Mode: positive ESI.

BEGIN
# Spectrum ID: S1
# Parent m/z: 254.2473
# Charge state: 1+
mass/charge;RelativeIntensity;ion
50.896;0.04;
55.055;0.14;C4H7+
57.071;0.16;C4H9+
60.045;0.18;C2H6NO+
69.038;0.05;
69.070;0.40;C5H9+
71.086;0.09;C5H11+
80.948;0.06;
83.086;0.29;C6H11+
85.102;0.10;C6H13+
90.977;0.14;
97.102;0.15;C7H13+
104.074;0.05;
111.117;0.13;C8H15+
128.954;0.17;
131.032;0.06;
149.133;0.07;
160.125;0.05;
199.099;0.06;
212.237;0.29;C14H30N+ loss of C2H2O
218.179;0.05;
254.247;1.00;precursor
END
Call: Ion formula C16H32NO+; adduct and structure open. Confidence 1.00. RT 6.3 min.
Possible structures (probability): N-[(Z)-tetradec-9-enyl]acetamide, CCCCC=CCCCCCCCCNC(C)=O as [M+H]+: 12% | N-(3-hydroxytetradecan-2-yl)acetamide, CCCCCCCCCCCC(O)C(C)NC(C)=O as [M+H-H2O]+: 7% | something else: 81%

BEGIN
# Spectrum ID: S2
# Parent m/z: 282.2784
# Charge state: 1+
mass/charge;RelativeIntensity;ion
55.055;0.09;C4H7+
57.071;0.24;C4H9+
60.045;0.14;C2H6NO+
66.898;0.06;
69.070;0.36;C5H9+
71.086;0.09;C5H11+
80.948;0.10;
81.070;0.10;C6H9+
83.086;0.39;C6H11+
85.102;0.15;C6H13+
90.977;0.11;
91.889;0.09;
95.086;0.08;C7H11+
97.101;0.28;C7H13+
111.117;0.09;C8H15+
121.101;0.10;C9H13+
150.974;0.07;
183.802;0.07;
200.200;0.07;C12H26NO+ loss of C6H10
240.268;0.29;C16H34N+ loss of C2H2O
254.079;0.08;
282.278;1.00;precursor
END
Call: Ion formula C18H36NO+; adduct and structure open. Confidence 1.00. RT 4.8 min.
Possible structures (probability): CCCCCCC=CCCCCCCCCNC(C)=O as [M+H]+ (in silico): 8% | N-[(2S,3R)-3-hydroxyhexadecan-2-yl]acetamide, CCCCCCCCCCCCCC(O)C(C)NC(C)=O as [M+H-H2O]+: 4% | something else: 88%

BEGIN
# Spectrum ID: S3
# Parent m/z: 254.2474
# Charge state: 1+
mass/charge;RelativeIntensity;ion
50.070;0.04;
55.055;0.05;C4H7+
57.071;0.16;C4H9+
60.045;0.27;C2H6NO+
69.070;0.35;C5H9+
71.086;0.05;C5H11+
80.948;0.08;
83.086;0.25;C6H11+
85.101;0.05;C6H13+
90.977;0.08;
97.101;0.24;C7H13+
109.102;0.07;C8H13+
111.117;0.15;C8H15+
121.101;0.07;C9H13+
125.132;0.07;C9H17+
128.953;0.11;
135.117;0.04;C10H15+
177.880;0.05;
195.211;0.06;C14H27+ loss of C2H5NO
212.237;0.37;C14H30N+ loss of C2H2O
232.928;0.04;
254.247;1.00;precursor
END
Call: Ion formula C16H32NO+; adduct and structure open. Confidence 1.00. RT 4.4 min.
Possible structures (probability): N-[(Z)-tetradec-9-enyl]acetamide, CCCCC=CCCCCCCCCNC(C)=O as [M+H]+: 12% | N-(3-hydroxytetradecan-2-yl)acetamide, CCCCCCCCCCCC(O)C(C)NC(C)=O as [M+H-H2O]+: 7% | something else: 81%

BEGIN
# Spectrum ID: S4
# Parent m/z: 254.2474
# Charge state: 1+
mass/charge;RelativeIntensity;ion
53.913;0.06;
55.055;0.12;C4H7+
57.071;0.31;C4H9+
60.045;0.15;C2H6NO+
69.070;0.42;C5H9+
71.086;0.14;C5H11+
80.948;0.18;
81.070;0.14;C6H9+
82.945;0.10;
83.086;0.27;C6H11+
90.977;0.14;
95.086;0.16;C7H11+
97.102;0.11;C7H13+
109.102;0.11;C8H13+
111.117;0.13;C8H15+
123.081;0.08;C8H11O+
128.954;0.20;
151.869;0.07;
195.211;0.07;C14H27+ loss of C2H5NO
212.237;0.36;C14H30N+ loss of C2H2O
226.816;0.08;
254.247;1.00;precursor
END
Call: Ion formula C16H32NO+; adduct and structure open. Confidence 1.00. RT 5.8 min.
Possible structures (probability): N-[(Z)-tetradec-9-enyl]acetamide, CCCCC=CCCCCCCCCNC(C)=O as [M+H]+: 12% | N-(3-hydroxytetradecan-2-yl)acetamide, CCCCCCCCCCCC(O)C(C)NC(C)=O as [M+H-H2O]+: 7% | something else: 81%

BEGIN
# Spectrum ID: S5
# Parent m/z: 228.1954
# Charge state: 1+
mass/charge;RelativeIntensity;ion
55.055;0.22;C4H7+
67.055;0.29;C5H7+
69.070;0.17;C5H9+
81.070;0.47;C6H9+
83.086;0.39;C6H11+
90.977;0.21;
93.070;0.12;C7H9+
95.086;1.00;C7H11+
97.101;0.33;C7H13+
107.086;0.09;C8H11+
109.101;0.68;C8H13+
110.105;0.09;
111.081;0.13;C7H11O+
119.085;0.18;C9H11+
133.101;0.22;C10H13+ loss of C3H13NO2
147.117;0.12;C11H15+ loss of C2H11NO2
149.132;0.09;C11H17+ loss of C2H9NO2
151.148;0.10;C11H19+ loss of C2H7NO2
163.965;0.11;
175.148;0.72;C13H19+ loss of 2 H2O + NH3
193.158;0.23;C13H21O+ loss of H2O + NH3
228.195;0.12;precursor
END
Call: Ion formula C13H26NO2+; adduct and structure open. Class: Fatty Acyls. Confidence 1.00. RT 4.4 min.

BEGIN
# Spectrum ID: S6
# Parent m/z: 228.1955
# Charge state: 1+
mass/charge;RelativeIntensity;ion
55.055;0.14;C4H7+
67.055;0.28;C5H7+
69.070;0.22;C5H9+
81.070;0.42;C6H9+
83.086;0.31;C6H11+
90.977;0.11;
93.070;0.11;C7H9+
95.086;1.00;C7H11+
96.089;0.09;
97.065;0.09;C6H9O+
97.101;0.22;C7H13+
109.101;0.59;C8H13+
111.080;0.11;C7H11O+
119.086;0.15;C9H11+
133.101;0.23;C10H13+ loss of C3H13NO2
147.117;0.12;C11H15+ loss of C2H11NO2
149.132;0.08;C11H17+ loss of C2H9NO2
151.148;0.09;C11H19+ loss of C2H7NO2
175.148;0.69;C13H19+ loss of 2 H2O + NH3
193.158;0.23;C13H21O+ loss of H2O + NH3
211.169;0.09;C13H23O2+ loss of NH3
228.196;0.13;precursor
END
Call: Ion formula C13H26NO2+; adduct and structure open. Class: Fatty Acyls. Confidence 1.00. RT 4.2 min.

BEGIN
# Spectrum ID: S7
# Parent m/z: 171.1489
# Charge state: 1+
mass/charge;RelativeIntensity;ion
55.055;0.02;
67.055;0.04;
69.011;0.02;
72.045;0.20;C3H6NO+ loss of C6H13N
72.081;0.04;C4H10N+ loss of C5H9NO
73.011;0.02;
83.086;0.04;C6H11+ loss of C3H8N2O
86.097;0.03;
88.953;0.04;
89.071;0.17;C3H9N2O+ loss of C6H10
90.904;0.07;
100.112;1.00;C6H14N+ loss of C3H5NO
101.116;0.07;
109.101;0.06;C8H13+ loss of CH6N2O
128.143;0.09;C8H18N+ loss of HNCO
130.061;0.09;
131.930;0.11;
148.027;0.03;
148.977;0.02;
149.940;0.25;
167.951;0.02;
171.149;0.31;precursor
END
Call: C9H19N2O+; most likely C9H18N2O as [M+H]+. No structure assigned. Confidence 0.90. RT 5.9 min.
Possible structures for C9H18N2O [M+H]+ (probability): 2-amino-N-cyclohexylpropanamide, CC(N)C(=O)NC1CCCCC1: 21% | something else: 79%

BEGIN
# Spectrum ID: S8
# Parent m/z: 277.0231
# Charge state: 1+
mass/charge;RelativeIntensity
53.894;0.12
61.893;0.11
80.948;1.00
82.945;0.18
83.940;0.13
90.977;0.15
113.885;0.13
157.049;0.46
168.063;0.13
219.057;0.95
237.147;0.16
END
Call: No annotation. RT 4.0 min.

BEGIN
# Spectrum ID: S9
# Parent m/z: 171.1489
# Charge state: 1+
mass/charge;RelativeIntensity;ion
72.045;0.17;C3H6NO+ loss of C6H13N
72.081;0.06;C4H10N+ loss of C5H9NO
83.086;0.03;
83.895;0.02;
88.953;0.03;
89.071;0.22;C3H9N2O+ loss of C6H10
90.903;0.06;
100.112;1.00;C6H14N+ loss of C3H5NO
101.116;0.06;
109.101;0.06;C8H13+ loss of CH6N2O
128.143;0.09;C8H18N+ loss of HNCO
130.061;0.10;
131.930;0.12;
139.024;0.02;
144.982;0.02;
149.940;0.33;
168.870;0.02;
171.149;0.27;precursor
END
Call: C9H19N2O+; most likely C9H18N2O as [M+H]+. No structure assigned. Confidence 0.90. RT 6.3 min.
Possible structures for C9H18N2O [M+H]+ (probability): 2-amino-N-cyclohexylpropanamide, CC(N)C(=O)NC1CCCCC1: 21% | something else: 79%

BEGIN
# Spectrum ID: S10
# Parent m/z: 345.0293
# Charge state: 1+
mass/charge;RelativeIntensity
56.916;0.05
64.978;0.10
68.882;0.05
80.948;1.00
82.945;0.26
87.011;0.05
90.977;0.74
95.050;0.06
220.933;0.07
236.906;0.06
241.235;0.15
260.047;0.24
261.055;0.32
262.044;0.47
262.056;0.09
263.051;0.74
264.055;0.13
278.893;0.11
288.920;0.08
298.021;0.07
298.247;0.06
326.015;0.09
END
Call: No confident match or formula. RT 4.2 min.

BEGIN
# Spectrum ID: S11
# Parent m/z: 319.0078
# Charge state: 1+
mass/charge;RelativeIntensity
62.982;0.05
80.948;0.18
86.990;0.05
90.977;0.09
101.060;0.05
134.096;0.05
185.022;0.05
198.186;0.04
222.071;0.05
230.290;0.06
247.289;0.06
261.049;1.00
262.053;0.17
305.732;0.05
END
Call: No confident match or formula. RT 4.0 min.

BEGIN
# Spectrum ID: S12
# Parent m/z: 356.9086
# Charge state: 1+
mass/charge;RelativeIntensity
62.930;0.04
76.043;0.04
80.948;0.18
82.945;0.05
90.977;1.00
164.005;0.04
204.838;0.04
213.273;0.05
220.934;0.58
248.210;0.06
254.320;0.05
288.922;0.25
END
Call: Unknown. RT 5.3 min.

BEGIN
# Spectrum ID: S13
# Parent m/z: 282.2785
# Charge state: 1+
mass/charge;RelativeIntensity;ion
55.055;0.16;C4H7+
57.071;0.15;C4H9+
60.045;0.27;C2H6NO+
69.070;0.39;C5H9+
71.086;0.14;C5H11+
80.948;0.12;
83.086;0.25;C6H11+
85.102;0.08;C6H13+
85.988;0.07;
90.977;0.32;
95.086;0.10;C7H11+
97.101;0.20;C7H13+
99.938;0.06;
113.884;0.07;
123.080;0.06;C8H11O+
240.268;0.24;C16H34N+ loss of C2H2O
241.271;0.08;
248.247;0.06;
259.289;0.07;
282.278;1.00;precursor
END
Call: Ion formula C18H36NO+; adduct and structure open. Confidence 1.00. RT 6.5 min.
Possible structures (probability): N-[(E)-hexadec-2-enyl]acetamide, CCCCCCCCCCCCCC=CCNC(C)=O as [M+H]+: 44% | N-[(2S,3R)-3-hydroxyhexadecan-2-yl]acetamide, CCCCCCCCCCCCCC(O)C(C)NC(C)=O as [M+H-H2O]+: 8% | something else: 48%

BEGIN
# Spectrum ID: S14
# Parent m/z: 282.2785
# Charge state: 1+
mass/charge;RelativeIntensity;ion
55.055;0.16;C4H7+
57.071;0.20;C4H9+
60.045;0.21;C2H6NO+
69.070;0.29;C5H9+
71.086;0.15;C5H11+
80.948;0.18;
81.070;0.12;C6H9+
83.086;0.39;C6H11+
90.977;0.20;
95.086;0.07;C7H11+
97.101;0.35;C7H13+
109.102;0.07;C8H13+
111.117;0.16;C8H15+
140.177;0.07;
158.108;0.07;
210.035;0.07;
240.268;0.30;C16H34N+ loss of C2H2O
241.272;0.09;
264.329;0.07;
282.278;1.00;precursor
END
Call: Ion formula C18H36NO+; adduct and structure open. Confidence 1.00. RT 5.5 min.

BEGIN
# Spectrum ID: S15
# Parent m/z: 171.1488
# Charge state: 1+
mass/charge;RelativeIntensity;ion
67.055;0.01;
72.045;0.13;C3H6NO+ loss of C6H13N
72.081;0.05;C4H10N+ loss of C5H9NO
83.086;0.05;C6H11+ loss of C3H8N2O
86.097;0.02;
88.953;0.04;
89.071;0.19;C3H9N2O+ loss of C6H10
90.904;0.08;
100.112;1.00;C6H14N+ loss of C3H5NO
101.116;0.09;
103.899;0.02;
107.085;0.01;
109.102;0.04;C8H13+ loss of CH6N2O
120.033;0.02;
128.143;0.08;C8H18N+ loss of HNCO
130.061;0.03;
130.966;0.03;
131.929;0.09;
148.026;0.02;
148.977;0.03;
149.940;0.18;
171.149;0.23;precursor
END
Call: C9H19N2O+; most likely C9H18N2O as [M+H]+. No structure assigned. Confidence 0.90. RT 5.8 min.
Possible structures for C9H18N2O [M+H]+ (probability): 2-amino-N-cyclohexylpropanamide, CC(N)C(=O)NC1CCCCC1: 21% | something else: 79%

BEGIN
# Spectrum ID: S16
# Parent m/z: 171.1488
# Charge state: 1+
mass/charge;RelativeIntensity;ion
52.898;0.02;
55.055;0.04;
67.055;0.02;
72.045;0.17;C3H6NO+ loss of C6H13N
72.081;0.06;C4H10N+ loss of C5H9NO
83.086;0.05;C6H11+ loss of C3H8N2O
83.925;0.02;
86.097;0.02;
88.111;0.02;
89.071;0.26;C3H9N2O+ loss of C6H10
90.904;0.10;
100.112;1.00;C6H14N+ loss of C3H5NO
101.116;0.07;
109.101;0.03;
127.863;0.02;
128.143;0.08;C8H18N+ loss of HNCO
130.061;0.12;
130.966;0.03;
131.930;0.20;
149.940;0.29;
171.149;0.30;precursor
END
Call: C9H19N2O+; most likely C9H18N2O as [M+H]+. No structure assigned. Confidence 0.90. RT 6.5 min.
Possible structures for C9H18N2O [M+H]+ (probability): 2-amino-N-cyclohexylpropanamide, CC(N)C(=O)NC1CCCCC1: 21% | something else: 79%

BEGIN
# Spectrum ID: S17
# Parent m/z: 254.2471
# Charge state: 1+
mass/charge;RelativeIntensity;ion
55.055;0.09;C4H7+
57.071;0.18;C4H9+
60.045;0.16;C2H6NO+
69.070;0.45;C5H9+
71.050;0.07;C4H7O+
71.086;0.14;C5H11+
80.948;0.14;
81.070;0.17;C6H9+
82.945;0.13;
83.086;0.46;C6H11+
89.060;0.07;
90.977;0.10;
95.086;0.17;C7H11+
97.101;0.33;C7H13+
111.117;0.18;C8H15+
121.101;0.13;C9H13+
128.954;0.23;
159.926;0.08;
203.178;0.10;
212.237;0.37;C14H30N+ loss of C2H2O
221.189;0.11;
254.247;1.00;precursor
END
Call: Ion formula C16H32NO+; adduct and structure open. Confidence 1.00. RT 4.8 min.
Possible structures (probability): N-[(Z)-tetradec-9-enyl]acetamide, CCCCC=CCCCCCCCCNC(C)=O as [M+H]+: 12% | N-(3-hydroxytetradecan-2-yl)acetamide, CCCCCCCCCCCC(O)C(C)NC(C)=O as [M+H-H2O]+: 7% | something else: 81%

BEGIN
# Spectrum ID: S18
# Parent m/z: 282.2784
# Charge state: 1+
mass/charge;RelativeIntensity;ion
55.055;0.13;C4H7+
57.071;0.24;C4H9+
60.045;0.28;C2H6NO+
69.070;0.30;C5H9+
71.086;0.12;C5H11+
80.948;0.15;
81.070;0.07;C6H9+
82.945;0.07;
83.086;0.29;C6H11+
84.051;0.06;
85.102;0.09;C6H13+
86.097;0.06;C5H12N+
90.977;0.15;
97.102;0.28;C7H13+
109.101;0.06;C8H13+
111.117;0.16;C8H15+
139.148;0.07;C10H19+
149.133;0.08;C11H17+
178.071;0.06;
200.201;0.09;C12H26NO+ loss of C6H10
240.268;0.29;C16H34N+ loss of C2H2O
282.278;1.00;precursor
END
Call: Ion formula C18H36NO+; adduct and structure open. Confidence 1.00. RT 6.3 min.
Possible structures (probability): N-[(E)-hexadec-2-enyl]acetamide, CCCCCCCCCCCCCC=CCNC(C)=O as [M+H]+: 44% | N-[(2S,3R)-3-hydroxyhexadecan-2-yl]acetamide, CCCCCCCCCCCCCC(O)C(C)NC(C)=O as [M+H-H2O]+: 8% | something else: 48%

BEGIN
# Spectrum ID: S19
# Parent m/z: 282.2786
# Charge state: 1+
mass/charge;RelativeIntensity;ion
55.055;0.12;C4H7+
57.071;0.18;C4H9+
60.045;0.23;C2H6NO+
69.070;0.28;C5H9+
71.086;0.11;C5H11+
80.948;0.12;
82.945;0.05;
83.086;0.28;C6H11+
85.102;0.05;C6H13+
90.977;0.05;
95.086;0.05;C7H11+
95.128;0.04;
97.101;0.22;C7H13+
109.101;0.07;C8H13+
111.117;0.06;C8H15+
113.111;0.03;
125.133;0.04;C9H17+
149.043;0.04;
164.920;0.04;
240.268;0.24;C16H34N+ loss of C2H2O
265.216;0.07;
282.278;1.00;precursor
END
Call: Ion formula C18H36NO+; adduct and structure open. Confidence 1.00. RT 5.1 min.
Possible structures (probability): N-[(E)-hexadec-2-enyl]acetamide, CCCCCCCCCCCCCC=CCNC(C)=O as [M+H]+: 44% | N-[(2S,3R)-3-hydroxyhexadecan-2-yl]acetamide, CCCCCCCCCCCCCC(O)C(C)NC(C)=O as [M+H-H2O]+: 8% | something else: 48%

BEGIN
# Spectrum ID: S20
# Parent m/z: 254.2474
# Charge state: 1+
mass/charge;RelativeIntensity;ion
55.055;0.19;C4H7+
57.071;0.24;C4H9+
60.045;0.18;C2H6NO+
69.070;0.41;C5H9+
71.086;0.15;C5H11+
80.948;0.08;
81.070;0.11;C6H9+
83.086;0.41;C6H11+
85.102;0.09;C6H13+
90.977;0.08;
95.086;0.10;C7H11+
97.101;0.33;C7H13+
100.076;0.09;C5H10NO+
109.101;0.13;C8H13+
111.117;0.11;C8H15+
121.101;0.11;C9H13+
128.953;0.11;
163.148;0.08;
212.237;0.50;C14H30N+ loss of C2H2O
219.210;0.18;C16H27+ loss of H2O + NH3
237.220;0.08;C16H29O+ loss of NH3
254.247;1.00;precursor
END
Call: Ion formula C16H32NO+; adduct and structure open. Confidence 1.00. RT 6.0 min.
Possible structures (probability): N-[(Z)-tetradec-9-enyl]acetamide, CCCCC=CCCCCCCCCNC(C)=O as [M+H]+: 12% | N-(3-hydroxytetradecan-2-yl)acetamide, CCCCCCCCCCCC(O)C(C)NC(C)=O as [M+H-H2O]+: 7% | something else: 81%

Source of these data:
Species: Homo sapiens
Acquired on: Q Exactive
Material: blood plasma
Title: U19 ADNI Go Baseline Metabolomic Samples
Keywords: plasma
MassIVE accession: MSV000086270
